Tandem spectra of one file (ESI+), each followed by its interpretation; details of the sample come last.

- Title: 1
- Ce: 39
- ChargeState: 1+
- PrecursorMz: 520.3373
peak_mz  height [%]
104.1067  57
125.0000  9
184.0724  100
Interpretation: lysophosphatidylcholine; LPC 18:2; C26H50NO7P; [M+H]+. Retention time: 8.4 min.
Fragment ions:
  104.1067 C5H14NO+
  125.0000 C2H6O4P+
  184.0724 C5H15NO4P+

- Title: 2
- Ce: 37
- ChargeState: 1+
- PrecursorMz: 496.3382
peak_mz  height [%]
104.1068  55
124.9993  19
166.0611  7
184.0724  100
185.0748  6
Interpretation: [M+H]+ of LPC 16:0, C24H50NO7P (rule-based lipid annotation). Retention time: 8.5 min.
Fragment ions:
  104.1068 C5H14NO+
  124.9993 C2H6O4P+
  166.0611 C5H13NO3P+
  184.0724 C5H15NO4P+

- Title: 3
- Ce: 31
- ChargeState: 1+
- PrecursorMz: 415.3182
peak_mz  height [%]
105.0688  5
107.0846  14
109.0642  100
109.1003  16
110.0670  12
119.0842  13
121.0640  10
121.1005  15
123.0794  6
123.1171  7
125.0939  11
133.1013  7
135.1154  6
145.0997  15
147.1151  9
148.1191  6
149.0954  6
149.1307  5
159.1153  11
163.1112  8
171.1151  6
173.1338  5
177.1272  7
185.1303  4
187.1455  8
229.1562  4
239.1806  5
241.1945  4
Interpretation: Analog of testosterone 4-methylvalerate (CC(C)CCC(=O)OC1CCC2C3CCC4=CC(=O)CCC4(C)C3CCC12C); mass difference +28.0313, +C2H4. So [M+H]+ of C27H42O3. The formula is firmer than the structure. Retention time: 8.5 min.
Fragment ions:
  105.0688 C8H9+
  107.0846 C8H11+
  109.0642 C7H9O+
  109.1003 C8H13+
  119.0842 C9H11+
  121.0640 C8H9O+
  121.1005 C9H13+
  123.0794 C8H11O+
  123.1171 C9H15+
  133.1013 C10H13+
  135.1154 C10H15+
  145.0997 C11H13+
  147.1151 C11H15+
  149.0954 C10H13O+
  149.1307 C11H17+
  159.1153 C12H15+
  163.1112 C11H15O+
  171.1151 C13H15+
  177.1272 C12H17O+
  241.1945 C18H25+

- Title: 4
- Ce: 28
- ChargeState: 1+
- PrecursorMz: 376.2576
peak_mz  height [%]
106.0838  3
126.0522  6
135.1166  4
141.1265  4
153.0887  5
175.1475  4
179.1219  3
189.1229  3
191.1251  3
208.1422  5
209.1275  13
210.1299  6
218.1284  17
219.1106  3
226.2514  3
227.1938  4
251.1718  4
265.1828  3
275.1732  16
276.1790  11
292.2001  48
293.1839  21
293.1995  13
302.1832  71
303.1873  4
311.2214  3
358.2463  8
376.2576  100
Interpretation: Ion C21H34N3O3+, likely [M+H]+ of C21H33N3O3; structure open. Class: Benzene and substituted derivatives. Confidence 0.89. Retention time: 8.5 min.
Fragment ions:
  135.1166 C10H15+
  141.1265 C9H17O+
  175.1475 C13H19+
  189.1229 C8H17N2O3+
  209.1275 C11H17N2O2+
  218.1284 C12H16N3O+
  275.1732 C16H23N2O2+
  292.2001 C16H26N3O2+ loss of C5H8O
  293.1839 C16H25N2O3+ loss of C5H9N
  293.1995 C20H25N2+ loss of CH9NO3
  302.1832 C17H24N3O2+ loss of C4H10O
  358.2463 C21H32N3O2+ loss of H2O
  376.2576 C21H34N3O3+ (precursor)
Possible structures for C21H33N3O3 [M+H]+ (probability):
  CC(C)(C)C(=O)Nc1cc(NC(=O)C(C)(C)C)cc(NC(=O)C(C)(C)C)c1: 62%
  none of these: 38%

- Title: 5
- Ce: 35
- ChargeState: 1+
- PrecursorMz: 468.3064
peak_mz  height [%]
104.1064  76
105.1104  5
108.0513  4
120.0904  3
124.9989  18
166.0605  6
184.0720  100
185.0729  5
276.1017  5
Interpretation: [M+H]+ of LPC 14:0, C22H46NO7P (rule-based lipid annotation). The spectrum gives chain length, not branching or attachment site. Retention time: 8.5 min.
Fragment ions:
  104.1064 C5H14NO+
  124.9989 C2H6O4P+
  184.0720 C5H15NO4P+

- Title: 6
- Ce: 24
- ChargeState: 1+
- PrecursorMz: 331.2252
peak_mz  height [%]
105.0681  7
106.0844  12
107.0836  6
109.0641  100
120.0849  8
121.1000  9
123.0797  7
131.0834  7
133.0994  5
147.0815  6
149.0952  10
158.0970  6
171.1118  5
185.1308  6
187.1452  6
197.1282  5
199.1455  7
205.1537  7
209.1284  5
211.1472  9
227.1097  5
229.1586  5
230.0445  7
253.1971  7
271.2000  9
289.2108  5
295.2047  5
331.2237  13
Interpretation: Ion formula C21H31O3+; adduct and structure open. Class: Steroids and steroid derivatives. Confidence 0.99. Retention time: 8.5 min.
Fragment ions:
  109.0641 C7H9O+
  121.1000 C9H13+
  123.0797 C8H11O+
  133.0994 C10H13+
  149.0952 C10H13O+
  185.1308 C14H17+
  211.1472 C16H19+
  295.2047 C21H27O+ loss of 2 H2O
  331.2237 C21H31O3+ (precursor)
Possible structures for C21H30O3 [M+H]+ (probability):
  16alpha-hydroxyprogesterone, CC(=O)C1C(O)CC2C3CCC4=CC(=O)CCC4(C)C3CCC21C: 20%
  hydroxyprogesterone, CC(=O)C1(O)CCC2C3CCC4=CC(=O)CCC4(C)C3CCC21C: 12%
  COC(=O)C1CCC2C3CCC4=CC(=O)CCC4(C)C3CCC12C: 5%
  17alpha-hydroxyprogesterone, CC(=O)C1(O)CCC2C3CC=C4CC(=O)CCC4(C)C3CCC21C: 4%
  21-hydroxyprogesterone64-85-7, CC12CCC(=O)C=C1CCC1C2CCC2(C)C(C(=O)CO)CCC12: 4%
  none of these: 55%

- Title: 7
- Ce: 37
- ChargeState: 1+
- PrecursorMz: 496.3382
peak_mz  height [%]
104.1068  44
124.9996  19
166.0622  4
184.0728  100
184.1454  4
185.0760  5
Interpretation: Lipid: LPC 16:0 (C24H50NO7P, [M+H]+). Retention time: 8.6 min.
Fragment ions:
  104.1068 C5H14NO+
  124.9996 C2H6O4P+
  166.0622 C5H13NO3P+
  184.0728 C5H15NO4P+

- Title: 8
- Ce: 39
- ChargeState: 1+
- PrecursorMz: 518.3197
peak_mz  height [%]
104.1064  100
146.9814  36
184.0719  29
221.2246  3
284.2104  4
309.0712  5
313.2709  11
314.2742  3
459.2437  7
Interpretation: Lipid LPC 16:0 (C24H50NO7P, [M+Na]+); chains and positions are not fixed. Confidence 0.93. Retention time: 8.6 min.
Fragment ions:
  104.1064 C5H14NO+
  146.9814 C2H5NaO4P+
  313.2709 C19H37O3+
  459.2437 C21H41NaO7P+ loss of C3H9N

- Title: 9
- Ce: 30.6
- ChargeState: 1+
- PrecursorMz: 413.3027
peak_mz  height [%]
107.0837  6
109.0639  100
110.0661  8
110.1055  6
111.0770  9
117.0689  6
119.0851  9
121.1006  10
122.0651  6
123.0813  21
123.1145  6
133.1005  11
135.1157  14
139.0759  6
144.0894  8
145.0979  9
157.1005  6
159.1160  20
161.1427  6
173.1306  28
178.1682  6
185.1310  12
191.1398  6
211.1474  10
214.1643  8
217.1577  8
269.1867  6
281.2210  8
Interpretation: Ion formula C27H41O3+; adduct and structure open. Class: Steroids and steroid derivatives. Confidence 0.90. Retention time: 8.6 min.
Fragment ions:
  109.0639 C7H9O+
  117.0689 C9H9+
  119.0851 C9H11+
  121.1006 C9H13+
  133.1005 C10H13+
  135.1157 C10H15+
  157.1005 C12H13+
  159.1160 C12H15+
  173.1306 C13H17+
  185.1310 C14H17+
  211.1474 C16H19+
  217.1577 C15H21O+

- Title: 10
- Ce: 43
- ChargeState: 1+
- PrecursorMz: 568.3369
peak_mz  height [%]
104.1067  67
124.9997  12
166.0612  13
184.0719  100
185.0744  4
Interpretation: Fragments are those of a lysophosphatidylcholine. Mass fits LPC 22:6, C30H50NO7P, as [M+H]+. Retention time: 8.7 min.
Fragment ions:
  104.1067 C5H14NO+
  124.9997 C2H6O4P+
  166.0612 C5H13NO3P+
  184.0719 C5H15NO4P+

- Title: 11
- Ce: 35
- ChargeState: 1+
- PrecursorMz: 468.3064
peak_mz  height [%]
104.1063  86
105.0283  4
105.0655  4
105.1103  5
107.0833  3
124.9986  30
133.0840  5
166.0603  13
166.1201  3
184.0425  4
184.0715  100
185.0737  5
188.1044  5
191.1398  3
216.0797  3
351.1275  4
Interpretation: Level 3: LPC 14:0 | C22H46NO7P | [M+H]+. Retention time: 8.7 min.
Fragment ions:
  104.1063 C5H14NO+
  124.9986 C2H6O4P+
  184.0715 C5H15NO4P+

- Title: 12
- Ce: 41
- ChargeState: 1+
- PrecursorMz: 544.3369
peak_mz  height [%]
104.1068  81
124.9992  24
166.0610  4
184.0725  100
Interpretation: lysophosphatidylcholine; LPC 20:4; C28H50NO7P; [M+H]+. Double-bond position and branching are not determined. Retention time: 8.7 min.
Fragment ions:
  104.1068 C5H14NO+
  124.9992 C2H6O4P+
  166.0610 C5H13NO3P+
  184.0725 C5H15NO4P+

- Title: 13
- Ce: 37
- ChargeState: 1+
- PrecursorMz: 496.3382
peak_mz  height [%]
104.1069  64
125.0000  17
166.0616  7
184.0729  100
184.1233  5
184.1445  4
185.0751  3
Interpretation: Lipid: LPC 16:0 (C24H50NO7P, [M+H]+). Retention time: 8.8 min.
Fragment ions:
  104.1069 C5H14NO+
  125.0000 C2H6O4P+
  166.0616 C5H13NO3P+
  184.0729 C5H15NO4P+

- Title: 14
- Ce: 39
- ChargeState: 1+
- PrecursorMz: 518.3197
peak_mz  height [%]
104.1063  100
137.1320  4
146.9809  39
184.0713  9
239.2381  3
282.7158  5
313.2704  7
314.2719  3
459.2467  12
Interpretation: Lipid LPC 16:0 (C24H50NO7P, [M+Na]+); chains and positions are not fixed. Confidence 0.93. Retention time: 8.8 min.
Fragment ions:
  104.1063 C5H14NO+
  137.1320 C10H17+
  146.9809 C2H5NaO4P+
  313.2704 C19H37O3+
  459.2467 C21H41NaO7P+ loss of C3H9N

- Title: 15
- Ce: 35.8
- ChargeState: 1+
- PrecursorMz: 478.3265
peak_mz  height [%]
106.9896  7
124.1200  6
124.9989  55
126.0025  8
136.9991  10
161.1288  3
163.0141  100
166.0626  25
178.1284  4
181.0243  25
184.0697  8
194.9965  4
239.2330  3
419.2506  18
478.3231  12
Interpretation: Ion formula C24H49NO6P+; adduct and structure open. Class: Glycerophospholipids. Confidence 0.97. Retention time: 8.8 min.
Fragment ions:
  106.9896 C2H4O3P+
  124.9989 C2H6O4P+
  136.9991 C3H6O4P+
  163.0141 C5H8O4P+
  166.0626 C5H13NO3P+
  181.0243 C5H10O5P+
  478.3231 C24H49NO6P+ (precursor)

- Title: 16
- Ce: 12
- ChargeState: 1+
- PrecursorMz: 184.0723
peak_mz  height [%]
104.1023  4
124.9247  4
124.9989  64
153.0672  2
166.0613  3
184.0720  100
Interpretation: Ion formula C5H15NO4P+; adduct and structure open. Confidence 1.00. Retention time: 8.9 min.
Fragment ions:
  124.9989 C2H6O4P+ loss of C3H9N
  184.0720 C5H15NO4P+ (precursor)

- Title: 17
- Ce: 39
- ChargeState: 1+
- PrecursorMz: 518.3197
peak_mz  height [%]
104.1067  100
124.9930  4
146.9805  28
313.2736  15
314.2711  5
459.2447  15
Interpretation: Level 3: C24H50NO7P | [M+Na]+ | LPC 16:0 or isomer. Class: lysophosphatidylcholine. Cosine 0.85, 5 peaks. Retention time: 9.0 min.
Fragment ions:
  104.1067 C5H14NO+
  146.9805 C2H5NaO4P+
  459.2447 C21H41NaO7P+ loss of C3H9N

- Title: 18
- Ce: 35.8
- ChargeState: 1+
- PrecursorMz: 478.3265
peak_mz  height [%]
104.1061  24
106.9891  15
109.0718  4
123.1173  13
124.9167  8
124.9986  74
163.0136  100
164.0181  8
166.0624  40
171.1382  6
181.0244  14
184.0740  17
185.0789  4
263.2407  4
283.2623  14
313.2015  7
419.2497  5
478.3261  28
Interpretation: Ion formula C24H49NO6P+; adduct and structure open. Class: Glycerophospholipids. Confidence 0.97. Retention time: 9.0 min.
Fragment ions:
  104.1061 C5H14NO+
  106.9891 C2H4O3P+
  124.9986 C2H6O4P+
  163.0136 C5H8O4P+
  166.0624 C5H13NO3P+
  181.0244 C5H10O5P+
  184.0740 C12H10NO+
  283.2623 C18H35O2+
  478.3261 C24H49NO6P+ (precursor)

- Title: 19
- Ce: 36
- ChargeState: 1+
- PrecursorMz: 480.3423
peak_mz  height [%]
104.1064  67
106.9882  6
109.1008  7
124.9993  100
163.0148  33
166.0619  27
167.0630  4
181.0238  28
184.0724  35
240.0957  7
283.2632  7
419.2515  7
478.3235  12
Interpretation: Tentative: LPC O-16:1 (C24H50NO6P, [M+H]+). Belongs to ether lysophosphatidylcholine. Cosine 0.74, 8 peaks. Retention time: 9.1 min.
Fragment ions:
  104.1064 C5H14NO+
  124.9993 C2H6O4P+
  166.0619 C5H13NO3P+
  184.0724 C5H15NO4P+

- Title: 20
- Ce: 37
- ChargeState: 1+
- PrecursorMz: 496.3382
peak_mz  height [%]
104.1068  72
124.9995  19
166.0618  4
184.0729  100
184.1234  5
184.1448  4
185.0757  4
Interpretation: Lipid: LPC 16:0 (C24H50NO7P, [M+H]+). Retention time: 9.1 min.
Fragment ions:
  104.1068 C5H14NO+
  124.9995 C2H6O4P+
  166.0618 C5H13NO3P+
  184.0729 C5H15NO4P+

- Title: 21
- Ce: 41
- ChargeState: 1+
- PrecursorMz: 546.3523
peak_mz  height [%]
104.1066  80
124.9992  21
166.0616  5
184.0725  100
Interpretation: lysophosphatidylcholine; LPC 20:3; C28H52NO7P; [M+H]+. Retention time: 9.1 min.
Fragment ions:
  104.1066 C5H14NO+
  124.9992 C2H6O4P+
  166.0616 C5H13NO3P+
  184.0725 C5H15NO4P+

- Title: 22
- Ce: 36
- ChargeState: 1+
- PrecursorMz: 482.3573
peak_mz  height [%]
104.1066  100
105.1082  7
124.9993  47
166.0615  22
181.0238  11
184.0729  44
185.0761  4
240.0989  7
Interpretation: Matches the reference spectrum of LPC O-16:0: C24H52NO6P, ion [M+H]+. Class: ether lysophosphatidylcholine. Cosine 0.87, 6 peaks. Retention time: 9.1 min.
Fragment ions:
  104.1066 C5H14NO+
  124.9993 C2H6O4P+
  184.0729 C5H15NO4P+
  240.0989 C8H19NO5P+

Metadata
Sample origin: Homo sapiens
Mass spectrometer: Agilent 6550 QTOF
Method: RPLC positive mode
Clinical group: unexplained infertility
Material: follicular fluid
Run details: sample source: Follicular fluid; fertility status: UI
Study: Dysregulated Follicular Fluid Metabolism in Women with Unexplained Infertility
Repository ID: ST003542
